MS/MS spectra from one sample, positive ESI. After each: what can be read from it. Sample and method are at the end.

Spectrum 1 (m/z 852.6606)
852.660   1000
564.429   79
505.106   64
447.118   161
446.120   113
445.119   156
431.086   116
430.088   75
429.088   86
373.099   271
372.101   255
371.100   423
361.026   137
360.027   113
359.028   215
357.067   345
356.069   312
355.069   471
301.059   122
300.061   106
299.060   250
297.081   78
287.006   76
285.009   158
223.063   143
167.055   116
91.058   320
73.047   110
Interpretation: Unknown. Observed at 18.8 min.

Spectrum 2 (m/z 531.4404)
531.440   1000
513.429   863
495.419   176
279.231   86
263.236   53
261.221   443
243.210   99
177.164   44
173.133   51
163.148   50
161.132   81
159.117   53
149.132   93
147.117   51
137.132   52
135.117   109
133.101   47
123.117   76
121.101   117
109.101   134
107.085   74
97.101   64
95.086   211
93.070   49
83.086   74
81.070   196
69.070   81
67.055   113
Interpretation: The ion is C34H59O4+. Observed at 18.9 min.

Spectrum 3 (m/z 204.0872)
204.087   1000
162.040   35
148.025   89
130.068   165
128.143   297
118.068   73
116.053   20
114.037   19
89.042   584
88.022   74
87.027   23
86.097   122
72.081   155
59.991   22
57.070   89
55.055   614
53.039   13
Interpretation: The ion is C9H18NS2+. Observed at 18.9 min.

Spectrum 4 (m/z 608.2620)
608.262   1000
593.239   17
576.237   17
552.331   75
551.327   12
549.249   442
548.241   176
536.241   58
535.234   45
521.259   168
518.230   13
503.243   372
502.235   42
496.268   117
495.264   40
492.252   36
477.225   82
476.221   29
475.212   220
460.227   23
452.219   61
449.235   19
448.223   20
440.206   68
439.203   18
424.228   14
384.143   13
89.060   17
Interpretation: Not annotated. Observed at 18.9 min.

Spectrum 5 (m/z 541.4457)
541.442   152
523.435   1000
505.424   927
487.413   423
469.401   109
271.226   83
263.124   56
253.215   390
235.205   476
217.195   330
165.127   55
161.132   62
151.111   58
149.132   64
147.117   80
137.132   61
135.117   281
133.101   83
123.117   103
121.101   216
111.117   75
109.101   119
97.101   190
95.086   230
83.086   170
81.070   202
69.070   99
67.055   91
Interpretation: The ion is C32H61O6+. Observed at 19.0 min.

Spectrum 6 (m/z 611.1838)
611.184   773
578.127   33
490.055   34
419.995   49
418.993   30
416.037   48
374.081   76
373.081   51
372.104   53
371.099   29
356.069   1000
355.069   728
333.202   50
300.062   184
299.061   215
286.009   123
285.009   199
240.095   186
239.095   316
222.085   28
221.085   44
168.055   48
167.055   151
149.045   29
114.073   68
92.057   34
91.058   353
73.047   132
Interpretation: No annotation. Observed at 19.0 min.

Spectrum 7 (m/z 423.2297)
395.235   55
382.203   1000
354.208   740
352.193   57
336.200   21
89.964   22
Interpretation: Not annotated. Observed at 19.1 min.

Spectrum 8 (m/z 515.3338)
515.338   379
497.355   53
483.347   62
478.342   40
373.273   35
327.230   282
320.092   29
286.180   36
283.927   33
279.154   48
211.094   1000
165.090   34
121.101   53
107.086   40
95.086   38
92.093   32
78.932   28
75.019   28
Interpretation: Unassigned. Observed at 19.1 min.

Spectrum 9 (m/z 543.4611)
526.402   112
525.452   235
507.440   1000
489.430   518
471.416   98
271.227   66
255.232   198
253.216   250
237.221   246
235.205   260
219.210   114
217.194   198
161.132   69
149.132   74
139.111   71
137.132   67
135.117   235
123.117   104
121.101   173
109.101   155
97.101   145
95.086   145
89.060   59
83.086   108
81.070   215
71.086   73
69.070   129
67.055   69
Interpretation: C32H63O6+; most likely C32H62O6 as [M+H]+. No structure assigned. Observed at 19.2 min.

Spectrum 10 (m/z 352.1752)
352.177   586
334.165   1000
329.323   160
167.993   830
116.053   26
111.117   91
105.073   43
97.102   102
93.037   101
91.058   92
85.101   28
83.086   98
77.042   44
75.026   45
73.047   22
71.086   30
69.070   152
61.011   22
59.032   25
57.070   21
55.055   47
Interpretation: C19H30NOS2+; most likely C19H29NOS2 as [M+H]+. No structure assigned. Observed at 19.3 min.
Candidates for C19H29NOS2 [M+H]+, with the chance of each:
- 1-(1,3-benzothiazol-2-ylsulfanyl)dodecan-2-ol, CCCCCCCCCCC(O)CSc1nc2ccccc2s1 (47%)
- CCCCCCCCCC(C)(O)CSc1nc2ccccc2s1 (in silico) (3%)
- something else (50%)

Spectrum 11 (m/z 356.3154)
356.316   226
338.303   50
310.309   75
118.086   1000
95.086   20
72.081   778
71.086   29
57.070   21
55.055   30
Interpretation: C21H42NO3+; most likely C21H41NO3 as [M+H]+. No structure assigned. Likely class: Carboxylic acids and derivatives. Observed at 19.4 min.
Candidates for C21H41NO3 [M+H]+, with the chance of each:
- N-Palmitoyl valine, CCCCCCCCCCCCCCCC(=O)NC(C(=O)O)C(C)C (30%)
- 2-(hexadecanoylamino)pentanoic acid, CCCCCCCCCCCCCCCC(=O)NC(CCC)C(=O)O (4%)
- something else (66%)

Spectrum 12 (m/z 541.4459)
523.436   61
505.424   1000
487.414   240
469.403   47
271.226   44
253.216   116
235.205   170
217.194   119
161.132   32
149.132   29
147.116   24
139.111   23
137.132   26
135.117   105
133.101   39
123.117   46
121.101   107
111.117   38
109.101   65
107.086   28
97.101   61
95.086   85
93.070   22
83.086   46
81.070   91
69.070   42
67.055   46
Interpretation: C32H61O6+; most likely C32H60O6 as [M+H]+. No structure assigned. Observed at 19.4 min.

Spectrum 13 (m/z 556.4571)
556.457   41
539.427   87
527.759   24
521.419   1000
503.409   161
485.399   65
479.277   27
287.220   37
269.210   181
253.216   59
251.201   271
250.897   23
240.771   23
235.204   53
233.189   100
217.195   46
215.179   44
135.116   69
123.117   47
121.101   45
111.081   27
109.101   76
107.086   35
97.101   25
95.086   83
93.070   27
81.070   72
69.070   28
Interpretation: C32H62NO6+; most likely C32H58O6 as [M+NH4]+. No structure assigned. Observed at 19.6 min.

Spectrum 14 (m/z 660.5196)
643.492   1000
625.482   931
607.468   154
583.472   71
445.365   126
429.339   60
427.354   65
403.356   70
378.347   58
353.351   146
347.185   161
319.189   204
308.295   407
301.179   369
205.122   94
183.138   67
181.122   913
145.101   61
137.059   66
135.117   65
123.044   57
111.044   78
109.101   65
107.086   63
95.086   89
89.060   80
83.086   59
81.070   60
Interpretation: The ion is C40H70NO6+. Observed at 19.7 min.

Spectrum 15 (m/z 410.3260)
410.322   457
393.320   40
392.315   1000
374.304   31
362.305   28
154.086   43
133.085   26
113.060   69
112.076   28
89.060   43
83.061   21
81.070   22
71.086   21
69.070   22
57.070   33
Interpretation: The ion is C24H44NO4+. Observed at 19.7 min.

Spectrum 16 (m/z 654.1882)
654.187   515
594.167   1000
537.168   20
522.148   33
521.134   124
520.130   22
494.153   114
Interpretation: No confident match or formula. Observed at 19.7 min.

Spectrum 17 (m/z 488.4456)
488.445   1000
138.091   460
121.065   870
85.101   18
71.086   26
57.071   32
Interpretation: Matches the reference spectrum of N-Tetracosanoyltyramine. Formula C32H57NO2, ion [M+H]+, structure CCCCCCCCCCCCCCCCCCCCCCCC(=O)NCCc1ccc(O)cc1. The spectrum does not place double bonds or branches. Observed at 19.8 min.

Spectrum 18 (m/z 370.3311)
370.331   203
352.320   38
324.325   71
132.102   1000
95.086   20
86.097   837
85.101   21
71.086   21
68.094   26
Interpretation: C22H44NO3+; most likely C22H43NO3 as [M+H]+. No structure assigned. Observed at 19.8 min.
Candidates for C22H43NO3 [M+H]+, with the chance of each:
- Leu-C16:0, CCCCCCCCCCCCCCCC(=O)NC(CC(C)C)C(=O)O (30%)
- N-Palmitoyl isoleucine, CCCCCCCCCCCCCCCC(=O)NC(C(=O)O)C(C)CC (9%)
- something else (61%)

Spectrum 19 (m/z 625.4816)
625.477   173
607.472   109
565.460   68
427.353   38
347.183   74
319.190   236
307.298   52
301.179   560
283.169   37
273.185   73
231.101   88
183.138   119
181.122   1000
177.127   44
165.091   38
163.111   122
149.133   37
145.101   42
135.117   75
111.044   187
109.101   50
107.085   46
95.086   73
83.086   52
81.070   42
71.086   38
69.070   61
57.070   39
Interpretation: Ion formula probably C40H65O5+. Observed at 20.1 min.

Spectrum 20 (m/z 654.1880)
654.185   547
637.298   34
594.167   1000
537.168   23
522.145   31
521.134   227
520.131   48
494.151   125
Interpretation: Unassigned. Observed at 20.1 min.

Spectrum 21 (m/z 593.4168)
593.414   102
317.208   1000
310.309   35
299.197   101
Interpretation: No annotation. Observed at 20.2 min.

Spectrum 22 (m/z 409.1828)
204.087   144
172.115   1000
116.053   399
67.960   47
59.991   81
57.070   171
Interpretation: Unknown. Observed at 20.2 min.

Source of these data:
Sample origin: Solanum asperum
MS platform: Q Exactive Plus
Study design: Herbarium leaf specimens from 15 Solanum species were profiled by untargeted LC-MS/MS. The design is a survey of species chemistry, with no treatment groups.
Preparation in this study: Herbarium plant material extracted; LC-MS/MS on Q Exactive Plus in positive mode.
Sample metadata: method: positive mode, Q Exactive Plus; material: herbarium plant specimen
Project: RFA Herbarium Solanum samples 2018
